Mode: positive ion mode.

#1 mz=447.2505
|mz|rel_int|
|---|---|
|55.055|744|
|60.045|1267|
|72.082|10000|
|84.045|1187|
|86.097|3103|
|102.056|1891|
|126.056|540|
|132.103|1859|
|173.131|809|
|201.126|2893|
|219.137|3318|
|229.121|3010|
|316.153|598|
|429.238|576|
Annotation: Likely formula C19H34N4O8 ([M+H]+, ion C19H35N4O8+). Confidence 1.00. Eluted at 3.6 min.
Fragment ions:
  55.055 = C4H7+
  60.045 = C2H6NO+
  72.082 = C4H10N+
  84.045 = C4H6NO+
  86.097 = C5H12N+
  102.056 = C4H8NO2+
  126.056 = C6H8NO2+
  132.103 = C6H14NO2+
  429.238 = C19H33N4O7+ (loss of H2O)
Structure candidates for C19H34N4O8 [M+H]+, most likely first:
  CC(C)CC(NC(=O)C(CO)NC(=O)C(CCC(=O)O)NC(=O)C(N)C(C)C)C(=O)O (in silico) (0.19)
  not listed (0.81)

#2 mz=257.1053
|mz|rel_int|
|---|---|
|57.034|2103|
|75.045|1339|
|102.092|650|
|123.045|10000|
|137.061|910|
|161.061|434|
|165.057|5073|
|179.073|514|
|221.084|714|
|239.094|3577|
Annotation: Likely formula C12H16O6 ([M+H]+, ion C12H17O6+). Confidence 0.97. Eluted at 3.6 min.
Fragment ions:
  57.034 = C3H5O+
  75.045 = C3H7O2+
  123.045 = C7H7O2+
  161.061 = C10H9O2+ (loss of C2H8O4)
  239.094 = C12H15O5+ (loss of H2O)
Structure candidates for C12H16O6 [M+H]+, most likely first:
  O=C(CCc1ccc(O)c(O)c1)OCC(O)CO (in silico) (0.15)
  O=C(CCc1ccc(O)c(O)c1)OC(CO)CO (in silico) (0.03)
  not listed (0.82)

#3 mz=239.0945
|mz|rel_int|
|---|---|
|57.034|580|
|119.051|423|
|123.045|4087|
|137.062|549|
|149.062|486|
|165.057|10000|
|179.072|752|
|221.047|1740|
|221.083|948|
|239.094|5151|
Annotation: Unassigned. Eluted at 3.7 min.

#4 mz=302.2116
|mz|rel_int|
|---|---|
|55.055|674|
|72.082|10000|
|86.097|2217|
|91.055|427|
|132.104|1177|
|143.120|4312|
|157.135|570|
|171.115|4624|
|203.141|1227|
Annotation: Likely formula C14H27N3O4 ([M+H]+, ion C14H28N3O4+). Confidence 0.98. Eluted at 3.9 min.
Fragment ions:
  55.055 = C4H7+
  72.082 = C4H10N+
  86.097 = C5H12N+
  91.055 = C7H7+
  157.135 = C8H17N2O+
Structure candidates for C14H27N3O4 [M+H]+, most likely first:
  Ala-Val-Ile, CCC(C)C(NC(=O)C(NC(=O)C(C)N)C(C)C)C(=O)O (0.17)
  Ala-Val-Leu, CC(C)CC(NC(=O)C(NC(=O)C(C)N)C(C)C)C(=O)O (0.12)
  not listed (0.71)

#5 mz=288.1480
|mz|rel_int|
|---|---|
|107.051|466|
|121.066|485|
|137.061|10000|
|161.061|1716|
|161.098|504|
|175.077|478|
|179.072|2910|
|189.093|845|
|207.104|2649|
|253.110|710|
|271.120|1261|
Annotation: Unknown. Eluted at 4.0 min.

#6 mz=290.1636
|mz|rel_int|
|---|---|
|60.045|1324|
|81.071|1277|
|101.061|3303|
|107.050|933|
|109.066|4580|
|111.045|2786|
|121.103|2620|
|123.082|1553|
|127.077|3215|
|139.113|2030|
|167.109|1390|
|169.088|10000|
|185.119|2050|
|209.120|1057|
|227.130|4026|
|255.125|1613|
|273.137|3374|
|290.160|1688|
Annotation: Composition C13H24NO6+; not identified further. Confidence 0.99. Eluted at 4.1 min.
Fragment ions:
  81.071 = C6H9+
  101.061 = C5H9O2+
  107.050 = C7H7O+
  109.066 = C7H9O+
  111.045 = C6H7O2+
  121.103 = C9H13+
  123.082 = C8H11O+
  127.077 = C7H11O2+
  290.160 = C13H24NO6+ precursor

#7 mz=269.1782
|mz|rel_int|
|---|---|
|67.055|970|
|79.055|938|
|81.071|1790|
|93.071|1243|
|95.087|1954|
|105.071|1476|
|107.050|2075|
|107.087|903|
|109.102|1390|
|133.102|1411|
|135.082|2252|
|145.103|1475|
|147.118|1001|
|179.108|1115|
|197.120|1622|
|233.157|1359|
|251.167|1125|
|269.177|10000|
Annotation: Composition C15H25O4+; not identified further. Confidence 1.00. Eluted at 4.2 min.
Fragment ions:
  67.055 = C5H7+
  79.055 = C6H7+
  81.071 = C6H9+
  93.071 = C7H9+
  95.087 = C7H11+
  105.071 = C8H9+
  107.050 = C7H7O+
  107.087 = C8H11+
  109.102 = C8H13+
  133.102 = C10H13+
  135.082 = C9H11O+
  145.103 = C11H13+
  147.118 = C11H15+
  179.108 = C11H15O2+ (loss of C4H10O2)
  269.177 = C15H25O4+ precursor

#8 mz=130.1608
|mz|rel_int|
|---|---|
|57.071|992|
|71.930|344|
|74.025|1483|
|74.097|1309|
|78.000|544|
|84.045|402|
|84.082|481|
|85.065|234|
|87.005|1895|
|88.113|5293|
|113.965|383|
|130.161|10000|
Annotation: Composition C8H20N+; not identified further. Confidence 1.00. Eluted at 4.4 min.
Fragment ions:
  57.071 = C4H9+ (loss of C4H11N)
  74.097 = C4H12N+ (loss of C4H8)
  88.113 = C5H14N+ (loss of C3H6)
  130.161 = C8H20N+ precursor

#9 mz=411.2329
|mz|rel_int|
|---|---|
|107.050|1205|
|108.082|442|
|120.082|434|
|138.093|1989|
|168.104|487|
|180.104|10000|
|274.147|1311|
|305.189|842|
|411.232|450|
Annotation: Unassigned. Eluted at 4.4 min.

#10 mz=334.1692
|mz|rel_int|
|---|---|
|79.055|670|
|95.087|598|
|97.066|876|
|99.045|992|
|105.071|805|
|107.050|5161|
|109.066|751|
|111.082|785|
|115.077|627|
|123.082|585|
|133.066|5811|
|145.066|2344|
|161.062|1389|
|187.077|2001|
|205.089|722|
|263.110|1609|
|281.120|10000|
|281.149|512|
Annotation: Likely formula C18H20O5 ([M+NH4]+, ion C18H24NO5+). Confidence 0.96. Eluted at 4.5 min.
Fragment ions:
  79.055 = C6H7+
  95.087 = C7H11+
  97.066 = C6H9O+
  99.045 = C5H7O2+
  105.071 = C8H9+
  107.050 = C7H7O+
  109.066 = C7H9O+
  111.082 = C7H11O+
  115.077 = C6H11O2+
  123.082 = C8H11O+
  133.066 = C9H9O+
  145.066 = C10H9O+
  281.120 = C18H17O3+ (loss of 2 H2O + NH3)

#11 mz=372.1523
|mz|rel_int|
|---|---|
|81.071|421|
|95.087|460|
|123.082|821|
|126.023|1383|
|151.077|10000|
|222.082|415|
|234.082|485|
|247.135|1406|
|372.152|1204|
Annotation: No annotation. Eluted at 4.6 min.

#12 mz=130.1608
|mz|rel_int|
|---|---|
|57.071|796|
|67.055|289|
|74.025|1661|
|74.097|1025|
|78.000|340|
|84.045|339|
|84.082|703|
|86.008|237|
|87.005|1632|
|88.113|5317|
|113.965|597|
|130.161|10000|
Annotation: Composition C8H20N+; not identified further. Confidence 1.00. Eluted at 4.7 min.
Fragment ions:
  57.071 = C4H9+ (loss of C4H11N)
  74.097 = C4H12N+ (loss of C4H8)
  88.113 = C5H14N+ (loss of C3H6)
  130.161 = C8H20N+ precursor

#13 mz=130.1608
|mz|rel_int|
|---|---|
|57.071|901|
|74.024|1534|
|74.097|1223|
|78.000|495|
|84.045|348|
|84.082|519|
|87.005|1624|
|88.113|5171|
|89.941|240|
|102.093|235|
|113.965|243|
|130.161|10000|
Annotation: Composition C8H20N+; not identified further. Class: Organonitrogen compounds. Confidence 1.00. Eluted at 4.7 min.
Fragment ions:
  57.071 = C4H9+ (loss of C4H11N)
  74.097 = C4H12N+ (loss of C4H8)
  88.113 = C5H14N+ (loss of C3H6)
  130.161 = C8H20N+ precursor

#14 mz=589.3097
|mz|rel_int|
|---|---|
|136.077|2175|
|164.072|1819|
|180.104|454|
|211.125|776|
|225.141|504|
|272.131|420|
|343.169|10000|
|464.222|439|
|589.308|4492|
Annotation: Not annotated. Eluted at 4.9 min.

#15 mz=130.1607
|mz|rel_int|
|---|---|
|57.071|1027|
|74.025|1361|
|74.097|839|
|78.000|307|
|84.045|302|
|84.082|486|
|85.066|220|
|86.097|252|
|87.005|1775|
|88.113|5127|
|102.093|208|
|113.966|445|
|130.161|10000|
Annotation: Composition C8H20N+; not identified further. Class: Organonitrogen compounds. Confidence 1.00. Eluted at 4.9 min.
Fragment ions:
  57.071 = C4H9+ (loss of C4H11N)
  74.097 = C4H12N+ (loss of C4H8)
  86.097 = C5H12N+ (loss of C3H8)
  88.113 = C5H14N+ (loss of C3H6)
  130.161 = C8H20N+ precursor

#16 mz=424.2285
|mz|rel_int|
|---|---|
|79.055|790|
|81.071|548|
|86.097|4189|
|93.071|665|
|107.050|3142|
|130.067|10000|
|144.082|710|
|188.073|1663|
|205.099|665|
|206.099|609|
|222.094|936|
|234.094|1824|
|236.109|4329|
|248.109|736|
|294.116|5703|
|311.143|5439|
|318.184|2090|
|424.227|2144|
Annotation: Likely formula C24H29N3O4 ([M+H]+, ion C24H30N3O4+). Class: Carboxylic acids and derivatives. Confidence 0.96. Eluted at 5.0 min.
Fragment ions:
  79.055 = C6H7+
  81.071 = C6H9+
  86.097 = C5H12N+
  93.071 = C7H9+
  107.050 = C7H7O+
  130.067 = C9H8N+
  144.082 = C10H10N+
  205.099 = C11H13N2O2+
  248.109 = C17H14NO+
  311.143 = C23H19O+
  424.227 = C24H30N3O4+ precursor

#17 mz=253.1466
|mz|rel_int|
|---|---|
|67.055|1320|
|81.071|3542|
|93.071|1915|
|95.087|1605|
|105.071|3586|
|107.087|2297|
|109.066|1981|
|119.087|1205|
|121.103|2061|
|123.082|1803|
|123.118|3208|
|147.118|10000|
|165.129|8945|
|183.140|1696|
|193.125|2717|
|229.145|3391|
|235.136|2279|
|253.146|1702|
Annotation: Composition C14H21O4+; not identified further. Confidence 0.99. Eluted at 5.0 min.
Fragment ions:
  67.055 = C5H7+
  81.071 = C6H9+
  93.071 = C7H9+
  95.087 = C7H11+
  105.071 = C8H9+
  107.087 = C8H11+
  109.066 = C7H9O+
  119.087 = C9H11+
  121.103 = C9H13+
  123.082 = C8H11O+
  147.118 = C11H15+
  253.146 = C14H21O4+ precursor

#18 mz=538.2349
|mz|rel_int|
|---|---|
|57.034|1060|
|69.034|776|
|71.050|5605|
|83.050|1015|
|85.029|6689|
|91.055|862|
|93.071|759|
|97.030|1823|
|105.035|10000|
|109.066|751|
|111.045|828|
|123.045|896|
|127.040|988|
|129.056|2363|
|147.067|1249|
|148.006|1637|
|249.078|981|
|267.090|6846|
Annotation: Composition C26H36NO11+; not identified further. Confidence 1.00. Eluted at 5.1 min.
Fragment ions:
  57.034 = C3H5O+
  69.034 = C4H5O+
  71.050 = C4H7O+
  83.050 = C5H7O+
  85.029 = C4H5O2+
  91.055 = C7H7+
  93.071 = C7H9+
  97.030 = C5H5O2+
  105.035 = C7H5O+
  109.066 = C7H9O+
  111.045 = C6H7O2+
  123.045 = C7H7O2+
  127.040 = C6H7O3+
  129.056 = C6H9O3+

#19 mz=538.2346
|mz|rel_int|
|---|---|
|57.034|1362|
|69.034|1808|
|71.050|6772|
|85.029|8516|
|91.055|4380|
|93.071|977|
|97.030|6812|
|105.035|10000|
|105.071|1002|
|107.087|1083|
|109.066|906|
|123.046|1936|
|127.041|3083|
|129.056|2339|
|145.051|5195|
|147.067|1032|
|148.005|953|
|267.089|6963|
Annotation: Composition C26H36NO11+; not identified further. Confidence 1.00. Eluted at 5.1 min.
Fragment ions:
  57.034 = C3H5O+
  69.034 = C4H5O+
  71.050 = C4H7O+
  85.029 = C4H5O2+
  91.055 = C7H7+
  93.071 = C7H9+
  97.030 = C5H5O2+
  105.035 = C7H5O+
  105.071 = C8H9+
  107.087 = C8H11+
  109.066 = C7H9O+
  123.046 = C7H7O2+
  129.056 = C6H9O3+
  147.067 = C6H11O4+

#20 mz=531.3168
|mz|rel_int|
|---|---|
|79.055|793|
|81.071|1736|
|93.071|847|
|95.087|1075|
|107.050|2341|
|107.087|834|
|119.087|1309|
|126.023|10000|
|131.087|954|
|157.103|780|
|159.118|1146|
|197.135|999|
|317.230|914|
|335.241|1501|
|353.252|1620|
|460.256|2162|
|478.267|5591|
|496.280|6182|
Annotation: Likely formula C26H43NO7S ([M+NH4]+, ion C26H47N2O7S+). Confidence 0.94. Eluted at 5.1 min.
Fragment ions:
  79.055 = C6H7+
  81.071 = C6H9+
  93.071 = C7H9+
  95.087 = C7H11+
  107.050 = C7H7O+
  107.087 = C8H11+
  119.087 = C9H11+
  126.023 = C2H8NO3S+
  197.135 = C12H21S+
  460.256 = C26H38NO4S+ (loss of H9NO3)
  478.267 = C26H40NO5S+ (loss of 2 H2O + NH3)
Structure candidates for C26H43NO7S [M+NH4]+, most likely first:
  7-oxo-taurodeoxycholate, CC(CCC(=O)NCCS(=O)(=O)O)C1CCC2C3C(=O)CC4CC(O)CCC4(C)C3CC(O)C12C (0.17)
  CC(CCC(=O)NCCS(=O)(=O)O)C1CCC2C3C(=O)C(O)C4CC(O)CCC4(C)C3CCC12C (in silico) (0.09)
  not listed (0.74)

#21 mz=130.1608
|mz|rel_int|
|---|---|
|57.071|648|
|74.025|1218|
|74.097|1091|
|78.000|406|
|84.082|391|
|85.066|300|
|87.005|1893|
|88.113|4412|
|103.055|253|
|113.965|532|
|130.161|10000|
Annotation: Composition C8H20N+; not identified further. Class: Organonitrogen compounds. Confidence 1.00. Eluted at 5.2 min.
Fragment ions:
  57.071 = C4H9+ (loss of C4H11N)
  74.097 = C4H12N+ (loss of C4H8)
  88.113 = C5H14N+ (loss of C3H6)
  130.161 = C8H20N+ precursor

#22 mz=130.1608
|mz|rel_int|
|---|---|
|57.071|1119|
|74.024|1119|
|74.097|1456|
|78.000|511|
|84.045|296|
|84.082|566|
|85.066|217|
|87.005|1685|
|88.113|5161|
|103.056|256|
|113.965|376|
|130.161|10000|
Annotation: Composition C8H20N+; not identified further. Confidence 1.00. Eluted at 5.4 min.
Fragment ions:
  57.071 = C4H9+ (loss of C4H11N)
  74.097 = C4H12N+ (loss of C4H8)
  88.113 = C5H14N+ (loss of C3H6)
  130.161 = C8H20N+ precursor

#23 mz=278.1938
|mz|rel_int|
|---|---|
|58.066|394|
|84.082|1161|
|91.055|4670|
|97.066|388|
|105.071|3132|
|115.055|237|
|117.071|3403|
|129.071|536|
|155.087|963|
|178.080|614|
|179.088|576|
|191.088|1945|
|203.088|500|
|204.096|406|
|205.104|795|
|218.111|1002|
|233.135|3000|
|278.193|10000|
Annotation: Composition C20H24N+; not identified further. Confidence 1.00. Eluted at 5.4 min.
Fragment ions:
  58.066 = C3H8N+
  84.082 = C5H10N+
  91.055 = C7H7+
  105.071 = C8H9+
  115.055 = C9H7+
  117.071 = C9H9+
  129.071 = C10H9+
  155.087 = C12H11+
  278.193 = C20H24N+ precursor

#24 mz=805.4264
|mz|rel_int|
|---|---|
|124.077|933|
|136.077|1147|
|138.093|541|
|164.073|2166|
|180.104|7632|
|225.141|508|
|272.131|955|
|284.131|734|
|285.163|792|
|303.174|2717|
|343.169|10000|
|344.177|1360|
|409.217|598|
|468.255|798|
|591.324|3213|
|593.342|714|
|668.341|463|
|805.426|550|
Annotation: Not annotated. Eluted at 5.4 min.

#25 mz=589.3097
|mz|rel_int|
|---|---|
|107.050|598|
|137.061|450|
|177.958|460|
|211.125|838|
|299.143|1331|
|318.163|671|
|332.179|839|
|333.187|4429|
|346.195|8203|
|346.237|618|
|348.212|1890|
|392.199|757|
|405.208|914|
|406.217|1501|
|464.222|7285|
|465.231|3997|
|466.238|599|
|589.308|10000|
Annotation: Unknown. Eluted at 5.5 min.

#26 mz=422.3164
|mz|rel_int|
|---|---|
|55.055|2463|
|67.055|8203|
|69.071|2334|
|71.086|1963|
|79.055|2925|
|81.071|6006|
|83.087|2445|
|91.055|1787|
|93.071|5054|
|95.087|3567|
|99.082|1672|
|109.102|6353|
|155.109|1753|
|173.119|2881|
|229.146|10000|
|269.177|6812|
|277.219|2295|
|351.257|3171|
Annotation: Composition C21H44NO7+; not identified further. Confidence 0.97. Eluted at 5.5 min.
Fragment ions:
  55.055 = C4H7+
  67.055 = C5H7+
  69.071 = C5H9+
  71.086 = C5H11+
  79.055 = C6H7+
  81.071 = C6H9+
  83.087 = C6H11+
  91.055 = C7H7+
  93.071 = C7H9+
  95.087 = C7H11+
  99.082 = C6H11O+
  109.102 = C8H13+
  277.219 = C18H29O2+

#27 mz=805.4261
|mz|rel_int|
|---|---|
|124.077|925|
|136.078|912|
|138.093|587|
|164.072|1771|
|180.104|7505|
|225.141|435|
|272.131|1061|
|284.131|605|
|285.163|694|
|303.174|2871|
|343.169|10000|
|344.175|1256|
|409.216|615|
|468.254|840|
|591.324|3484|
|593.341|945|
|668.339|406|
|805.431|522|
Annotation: Unknown. Eluted at 5.5 min.

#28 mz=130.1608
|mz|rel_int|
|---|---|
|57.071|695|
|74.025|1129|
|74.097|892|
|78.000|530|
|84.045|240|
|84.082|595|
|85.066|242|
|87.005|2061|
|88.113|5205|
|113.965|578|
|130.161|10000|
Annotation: Composition C8H20N+; not identified further. Class: Organonitrogen compounds. Confidence 1.00. Eluted at 5.6 min.
Fragment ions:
  57.071 = C4H9+ (loss of C4H11N)
  74.097 = C4H12N+ (loss of C4H8)
  88.113 = C5H14N+ (loss of C3H6)
  130.161 = C8H20N+ precursor

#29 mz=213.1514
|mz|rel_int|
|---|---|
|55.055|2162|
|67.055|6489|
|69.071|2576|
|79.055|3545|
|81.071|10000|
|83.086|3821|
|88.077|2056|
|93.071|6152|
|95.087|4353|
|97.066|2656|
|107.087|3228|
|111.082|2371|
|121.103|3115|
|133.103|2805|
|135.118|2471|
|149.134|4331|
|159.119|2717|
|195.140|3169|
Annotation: Composition C12H21O3+; not identified further. Confidence 1.00. Eluted at 5.7 min.
Fragment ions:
  55.055 = C4H7+
  67.055 = C5H7+
  69.071 = C5H9+
  79.055 = C6H7+
  81.071 = C6H9+
  83.086 = C6H11+
  93.071 = C7H9+
  95.087 = C7H11+
  97.066 = C6H9O+
  107.087 = C8H11+
  111.082 = C7H11O+
  135.118 = C10H15+ (loss of C2H6O3)

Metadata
Organism: Mus musculus
Instrument: Q Exactive
Study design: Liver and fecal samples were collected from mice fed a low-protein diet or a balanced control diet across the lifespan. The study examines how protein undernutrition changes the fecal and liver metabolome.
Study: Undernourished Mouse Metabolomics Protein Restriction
